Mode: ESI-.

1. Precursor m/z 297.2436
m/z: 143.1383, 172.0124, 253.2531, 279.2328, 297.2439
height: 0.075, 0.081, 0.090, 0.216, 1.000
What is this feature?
Composition C18H33O3-; not identified further. Class: Fatty Acyls. Confidence 1.00. Retention 0.1 min. Collision energy 30.

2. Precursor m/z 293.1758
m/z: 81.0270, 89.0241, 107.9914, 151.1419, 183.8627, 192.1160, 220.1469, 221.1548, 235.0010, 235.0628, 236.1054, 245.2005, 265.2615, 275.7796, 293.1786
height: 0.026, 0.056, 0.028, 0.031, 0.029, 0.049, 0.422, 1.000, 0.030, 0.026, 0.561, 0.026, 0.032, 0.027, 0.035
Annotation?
The ion is best explained as C17H25O4-. Retention 0.3 min. Collision energy 30.

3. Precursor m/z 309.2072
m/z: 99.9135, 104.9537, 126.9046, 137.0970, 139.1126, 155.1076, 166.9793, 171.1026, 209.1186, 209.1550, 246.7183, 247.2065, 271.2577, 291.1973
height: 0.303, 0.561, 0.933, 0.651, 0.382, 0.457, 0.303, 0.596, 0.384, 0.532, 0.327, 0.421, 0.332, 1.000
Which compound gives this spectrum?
Composition C18H29O4-; not identified further. Confidence 0.99. Retention 0.3 min. Collision energy 30.

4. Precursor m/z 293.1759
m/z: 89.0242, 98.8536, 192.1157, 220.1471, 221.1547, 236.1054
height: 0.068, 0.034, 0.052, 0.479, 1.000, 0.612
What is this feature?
The ion is best explained as C17H25O4-. Retention 0.4 min. Collision energy 30.

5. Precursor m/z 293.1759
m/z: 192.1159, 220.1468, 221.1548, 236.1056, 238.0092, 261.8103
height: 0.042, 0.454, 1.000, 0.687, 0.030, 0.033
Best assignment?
Precursor ion composition C17H25O4-; no structure assigned. Retention 0.5 min. Collision energy 30.

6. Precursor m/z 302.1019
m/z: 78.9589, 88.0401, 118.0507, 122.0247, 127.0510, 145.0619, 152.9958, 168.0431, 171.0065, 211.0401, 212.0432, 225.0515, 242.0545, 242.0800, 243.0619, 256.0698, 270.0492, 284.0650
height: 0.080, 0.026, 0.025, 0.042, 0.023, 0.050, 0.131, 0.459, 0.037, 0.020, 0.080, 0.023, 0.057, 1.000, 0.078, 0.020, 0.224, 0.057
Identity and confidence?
Peaks explained: 242.0800 C7H17NO6P-, 168.0431 C4H11NO4P-. Tentative: Glycero-3-phosphocholine (C8H20NO6P, [M+HCOO]-), C[N+](C)(C)CCOP(=O)([O-])OCC(O)CO, or a close isomer. (Glycerophospholipids). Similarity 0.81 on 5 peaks. Retention 0.7 min. Collision energy 30.

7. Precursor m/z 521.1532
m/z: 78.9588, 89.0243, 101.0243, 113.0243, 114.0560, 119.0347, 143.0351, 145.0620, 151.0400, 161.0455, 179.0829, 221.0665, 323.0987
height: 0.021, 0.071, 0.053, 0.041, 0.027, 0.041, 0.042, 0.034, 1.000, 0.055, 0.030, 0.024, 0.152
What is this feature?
Main product ions: 323.0987 C12H19O10-, 151.0400 C8H7O3-, 89.0243 C3H5O3-. Composition C21H29O15-; not identified further. Confidence 1.00. Retention 0.7 min. Collision energy 30.

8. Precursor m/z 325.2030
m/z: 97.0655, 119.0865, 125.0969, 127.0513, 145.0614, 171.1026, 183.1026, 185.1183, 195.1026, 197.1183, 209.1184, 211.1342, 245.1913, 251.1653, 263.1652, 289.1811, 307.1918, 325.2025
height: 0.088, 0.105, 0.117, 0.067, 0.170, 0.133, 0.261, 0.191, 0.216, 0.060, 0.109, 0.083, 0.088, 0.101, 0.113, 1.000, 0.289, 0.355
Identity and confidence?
Main product ions: 307.1918 C18H27O4-, 289.1811 C18H25O3-. Composition C18H29O5-; not identified further. Confidence 1.00. Retention 0.8 min. Collision energy 30.

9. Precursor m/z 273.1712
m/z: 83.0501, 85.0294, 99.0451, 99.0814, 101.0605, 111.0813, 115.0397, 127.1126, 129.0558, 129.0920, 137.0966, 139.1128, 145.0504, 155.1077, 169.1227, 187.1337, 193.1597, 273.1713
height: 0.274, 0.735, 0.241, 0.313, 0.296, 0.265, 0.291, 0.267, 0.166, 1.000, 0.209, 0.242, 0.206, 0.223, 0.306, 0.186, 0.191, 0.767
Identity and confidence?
Ion C14H25O5-, likely [M-H]- of C14H26O5; structure open. Confidence 0.98. Retention 0.9 min. Collision energy 30.
Ranked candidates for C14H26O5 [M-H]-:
  CCCCCC(O)C1CC(O)C(CCCC(=O)O)O1 0.21
  CCCCCC1OC1CC(O)C(O)CCCC(=O)O (in silico) 0.03
  something else 0.76

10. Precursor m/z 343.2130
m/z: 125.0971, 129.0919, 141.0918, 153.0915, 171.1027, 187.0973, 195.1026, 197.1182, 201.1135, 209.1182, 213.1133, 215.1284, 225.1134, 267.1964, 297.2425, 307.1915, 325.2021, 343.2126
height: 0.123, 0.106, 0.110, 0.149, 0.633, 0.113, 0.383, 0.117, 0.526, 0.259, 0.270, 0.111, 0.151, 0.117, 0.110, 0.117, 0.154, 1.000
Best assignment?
Peaks explained: 325.2021 C18H29O5-, 213.1133 C11H17O4-, 209.1182 C12H17O3-, 201.1135 C10H17O4-, 195.1026 C11H15O3-, 171.1027 C9H15O3-. Composition C18H31O6-; not identified further. Class: Fatty Acyls. Confidence 1.00. Retention 0.9 min. Collision energy 30.

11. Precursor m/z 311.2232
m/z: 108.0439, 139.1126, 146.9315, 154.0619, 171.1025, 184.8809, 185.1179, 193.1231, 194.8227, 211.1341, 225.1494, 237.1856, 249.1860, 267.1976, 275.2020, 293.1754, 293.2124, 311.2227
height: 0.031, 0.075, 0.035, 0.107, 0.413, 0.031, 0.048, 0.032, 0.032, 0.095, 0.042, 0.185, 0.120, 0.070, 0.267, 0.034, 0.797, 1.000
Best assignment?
Composition C18H31O4-; not identified further. May be an in-source fragment. Confidence 1.00. Retention 0.9 min. Collision energy 30.

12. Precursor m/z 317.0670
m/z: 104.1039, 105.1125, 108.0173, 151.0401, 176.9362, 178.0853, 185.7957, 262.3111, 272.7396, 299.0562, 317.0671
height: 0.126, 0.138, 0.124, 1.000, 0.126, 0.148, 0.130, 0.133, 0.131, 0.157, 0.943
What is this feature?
Composition C16H13O7-; not identified further. Confidence 0.90. Retention 0.9 min. Collision energy 30.
Ranked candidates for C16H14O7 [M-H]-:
  methyl 3,4-dihydroxy-5-(4-methoxycarbonylphenoxy)benzoate, COC(=O)c1ccc(Oc2cc(C(=O)OC)cc(O)c2O)cc1 0.10
  CCC1(OC(=O)c2ccccc2)C(=O)OCC2=C1C(O)OC2=O 0.04
  methyl 3,4-dihydroxy-2-(4-methoxycarbonylphenoxy)benzoate, COC(=O)c1ccc(Oc2c(C(=O)OC)ccc(O)c2O)cc1 0.04
  something else 0.82

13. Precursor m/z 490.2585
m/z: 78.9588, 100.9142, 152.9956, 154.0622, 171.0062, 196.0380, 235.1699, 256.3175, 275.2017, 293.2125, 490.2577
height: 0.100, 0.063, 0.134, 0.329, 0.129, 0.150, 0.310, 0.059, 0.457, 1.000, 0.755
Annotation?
Main product ions: 293.2125 C18H29O3-, 275.2017 C18H27O2-. Composition C23H41NO8P-; not identified further. Class: Glycerophospholipids. Confidence 1.00. Retention 0.9 min. Collision energy 30.

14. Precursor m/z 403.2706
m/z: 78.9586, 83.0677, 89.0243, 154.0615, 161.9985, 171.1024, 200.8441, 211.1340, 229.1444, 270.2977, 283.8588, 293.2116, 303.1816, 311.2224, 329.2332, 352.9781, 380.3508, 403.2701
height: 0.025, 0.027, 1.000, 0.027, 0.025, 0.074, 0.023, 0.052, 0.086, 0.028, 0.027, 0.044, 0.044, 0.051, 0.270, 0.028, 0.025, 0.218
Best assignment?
Composition C21H39O7-; not identified further. Class: Fatty Acyls. Confidence 1.00. Retention 0.9 min. Collision energy 30.

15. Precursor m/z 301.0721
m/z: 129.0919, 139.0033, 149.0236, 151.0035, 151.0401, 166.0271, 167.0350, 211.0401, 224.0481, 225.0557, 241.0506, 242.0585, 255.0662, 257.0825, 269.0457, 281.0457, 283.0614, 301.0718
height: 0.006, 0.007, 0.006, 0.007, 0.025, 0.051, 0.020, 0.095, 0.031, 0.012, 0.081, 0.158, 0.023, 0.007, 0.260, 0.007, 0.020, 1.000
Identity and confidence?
Main product ions: 269.0457 C15H9O5-, 241.0506 C14H9O4-, 211.0401 C13H7O3-, 151.0401 C8H7O3-. Composition C16H13O6-; not identified further. Confidence 1.00. Retention 0.9 min. Collision energy 30.

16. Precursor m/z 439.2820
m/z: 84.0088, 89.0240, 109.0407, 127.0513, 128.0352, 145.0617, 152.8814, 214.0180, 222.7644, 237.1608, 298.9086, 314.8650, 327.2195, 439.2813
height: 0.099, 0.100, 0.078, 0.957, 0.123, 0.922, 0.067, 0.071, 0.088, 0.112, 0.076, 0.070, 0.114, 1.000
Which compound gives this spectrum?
Peaks explained: 327.2195 C18H31O5-, 145.0617 C5H9N2O3-, 128.0352 C5H6NO3-, 127.0513 C5H7N2O2-. Ion C23H39N2O6-, likely [M-H]- of C23H40N2O6; structure open. Class: Carboxylic acids and derivatives. Confidence 0.96. Retention 1.0 min. Collision energy 30.

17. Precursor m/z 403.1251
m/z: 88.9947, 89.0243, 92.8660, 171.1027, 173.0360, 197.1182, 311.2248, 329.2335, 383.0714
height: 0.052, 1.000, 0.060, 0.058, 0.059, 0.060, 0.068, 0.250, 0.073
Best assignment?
Fragment formulas: 197.1182 C11H17O3-, 171.1027 C9H15O3-, 89.0243 C3H5O3-. Composition C17H23O11-; not identified further. Confidence 0.93. Retention 1.0 min. Collision energy 30.

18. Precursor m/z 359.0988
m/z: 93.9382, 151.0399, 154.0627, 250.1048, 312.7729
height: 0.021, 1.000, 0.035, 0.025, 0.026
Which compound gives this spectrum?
Composition C15H19O10-; not identified further. Confidence 0.93. Retention 1.0 min. Collision energy 30.
Ranked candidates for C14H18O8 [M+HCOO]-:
  COC(=O)c1ccc(OC2OC(CO)C(O)C(O)C2O)cc1 0.14
  COC(=O)c1ccccc1OC1OC(CO)C(O)C(O)C1O 0.03
  something else 0.83

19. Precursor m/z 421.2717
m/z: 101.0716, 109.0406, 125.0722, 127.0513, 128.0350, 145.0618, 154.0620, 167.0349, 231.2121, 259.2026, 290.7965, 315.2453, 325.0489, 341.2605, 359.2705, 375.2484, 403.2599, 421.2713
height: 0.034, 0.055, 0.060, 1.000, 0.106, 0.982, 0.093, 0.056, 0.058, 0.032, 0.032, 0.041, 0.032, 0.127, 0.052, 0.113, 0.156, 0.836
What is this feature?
Ion C23H37N2O5-, likely [M-H]- of C23H38N2O5; structure open. Class: Carboxylic acids and derivatives. Confidence 0.97. Retention 1.0 min. Collision energy 30.

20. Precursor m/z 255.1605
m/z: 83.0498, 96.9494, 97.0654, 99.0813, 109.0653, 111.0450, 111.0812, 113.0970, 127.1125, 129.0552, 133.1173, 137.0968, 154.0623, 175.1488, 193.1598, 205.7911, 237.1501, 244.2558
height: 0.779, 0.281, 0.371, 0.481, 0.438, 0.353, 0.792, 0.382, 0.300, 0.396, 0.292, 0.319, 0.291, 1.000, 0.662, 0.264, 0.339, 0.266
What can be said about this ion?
Ion C14H23O4-, likely [M-H]- of C14H24O4; structure open. Confidence 0.94. Retention 1.0 min. Collision energy 30.

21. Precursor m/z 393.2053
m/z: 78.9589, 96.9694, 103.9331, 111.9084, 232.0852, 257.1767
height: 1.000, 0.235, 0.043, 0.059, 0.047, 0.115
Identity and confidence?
Ion C18H34O7P-, likely [M-H]- of C18H35O7P; structure open. Confidence 0.95. Retention 1.0 min. Collision energy 30.

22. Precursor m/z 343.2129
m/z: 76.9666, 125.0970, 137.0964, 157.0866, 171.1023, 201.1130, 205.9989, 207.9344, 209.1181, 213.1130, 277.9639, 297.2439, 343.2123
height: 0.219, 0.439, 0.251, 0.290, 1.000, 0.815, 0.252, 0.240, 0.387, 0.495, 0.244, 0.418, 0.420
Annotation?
Assigned ions: 213.1130 C11H17O4-, 201.1130 C10H17O4-, 171.1023 C9H15O3-. Composition C18H31O6-; not identified further. Class: Fatty Acyls. Confidence 1.00. Retention 1.0 min. Collision energy 30.

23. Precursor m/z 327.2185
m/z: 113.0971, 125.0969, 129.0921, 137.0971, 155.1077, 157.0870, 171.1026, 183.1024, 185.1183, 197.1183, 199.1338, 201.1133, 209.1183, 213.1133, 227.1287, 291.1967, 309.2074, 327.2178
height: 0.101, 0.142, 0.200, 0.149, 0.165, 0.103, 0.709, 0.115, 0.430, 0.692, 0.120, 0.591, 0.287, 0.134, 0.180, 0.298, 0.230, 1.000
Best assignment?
Ion C18H31O5-, likely [M-H]- of C18H32O5; structure open. Confidence 0.99. Retention 1.0 min. Collision energy 30.

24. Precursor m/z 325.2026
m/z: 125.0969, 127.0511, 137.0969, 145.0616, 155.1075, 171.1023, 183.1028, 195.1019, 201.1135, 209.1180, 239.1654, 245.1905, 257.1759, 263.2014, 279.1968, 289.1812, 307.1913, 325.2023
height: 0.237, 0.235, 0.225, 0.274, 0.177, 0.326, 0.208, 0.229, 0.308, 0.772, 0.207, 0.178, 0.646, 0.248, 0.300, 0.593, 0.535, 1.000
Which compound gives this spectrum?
Composition C18H29O5-; not identified further. Confidence 1.00. Retention 1.0 min. Collision energy 30.

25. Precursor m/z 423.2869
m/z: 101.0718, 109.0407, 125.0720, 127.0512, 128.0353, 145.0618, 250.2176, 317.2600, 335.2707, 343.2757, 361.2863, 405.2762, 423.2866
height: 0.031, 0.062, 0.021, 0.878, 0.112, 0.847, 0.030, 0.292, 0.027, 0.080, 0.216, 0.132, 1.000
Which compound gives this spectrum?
Composition C23H39N2O5-; not identified further. Class: Carboxylic acids and derivatives. Confidence 1.00. Retention 1.0 min. Collision energy 30.

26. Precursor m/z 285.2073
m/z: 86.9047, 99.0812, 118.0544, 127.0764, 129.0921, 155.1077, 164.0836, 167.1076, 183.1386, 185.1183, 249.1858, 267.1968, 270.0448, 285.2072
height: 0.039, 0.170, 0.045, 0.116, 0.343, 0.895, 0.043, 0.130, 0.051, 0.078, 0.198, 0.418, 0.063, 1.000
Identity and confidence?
Assigned ions: 267.1968 C16H27O3-, 155.1077 C9H15O2-, 129.0921 C7H13O2-. Composition C16H29O4-; not identified further. Confidence 1.00. Retention 1.0 min. Collision energy 30.

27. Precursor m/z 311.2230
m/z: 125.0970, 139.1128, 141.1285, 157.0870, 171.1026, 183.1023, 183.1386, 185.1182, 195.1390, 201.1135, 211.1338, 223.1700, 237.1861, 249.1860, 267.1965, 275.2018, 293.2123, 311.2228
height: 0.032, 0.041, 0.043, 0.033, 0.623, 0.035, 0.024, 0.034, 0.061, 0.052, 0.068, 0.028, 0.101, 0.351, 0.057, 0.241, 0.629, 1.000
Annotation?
Assigned ions: 293.2123 C18H29O3-, 275.2018 C18H27O2-, 249.1860 C16H25O2-, 237.1861 C15H25O2-, 211.1338 C12H19O3-, 171.1026 C9H15O3-. Composition C18H31O4-; not identified further. Confidence 1.00. Retention 1.1 min. Collision energy 30.

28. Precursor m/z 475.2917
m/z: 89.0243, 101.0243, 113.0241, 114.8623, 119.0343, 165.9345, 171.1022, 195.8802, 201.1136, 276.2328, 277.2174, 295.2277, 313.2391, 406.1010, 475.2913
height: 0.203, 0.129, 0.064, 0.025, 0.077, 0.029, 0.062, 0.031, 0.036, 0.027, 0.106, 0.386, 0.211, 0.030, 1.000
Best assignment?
Ion C24H43O9-, likely [M-H]- of C24H44O9; structure open. Class: Fatty Acyls. Confidence 0.98. Retention 1.1 min. Collision energy 30.
Ranked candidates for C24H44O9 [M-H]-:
  CCCCCC=CCC(OC1OC(CO)C(O)C(O)C1O)C(O)CCCCCCCC(=O)O (in silico) 0.07
  CCCCCC=CCC(O)C(CCCCCCCC(=O)O)OC1OC(CO)C(O)C(O)C1O (in silico) 0.03
  something else 0.90

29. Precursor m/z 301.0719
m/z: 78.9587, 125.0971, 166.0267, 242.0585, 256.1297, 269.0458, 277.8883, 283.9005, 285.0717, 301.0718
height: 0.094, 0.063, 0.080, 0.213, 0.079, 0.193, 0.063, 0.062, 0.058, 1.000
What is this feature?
Composition C16H13O6-; not identified further. Confidence 0.98. Retention 1.1 min. Collision energy 30.

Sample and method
Organism or sample type: Helicoverpa armigera
MS platform: Thermo Fusion Tribrid Orbitrap
Treatment: artificial diet (control)
Method: negative mode
Medium: artificial diet
Time: mid response (12-24 h)
Material: whole larvae
Run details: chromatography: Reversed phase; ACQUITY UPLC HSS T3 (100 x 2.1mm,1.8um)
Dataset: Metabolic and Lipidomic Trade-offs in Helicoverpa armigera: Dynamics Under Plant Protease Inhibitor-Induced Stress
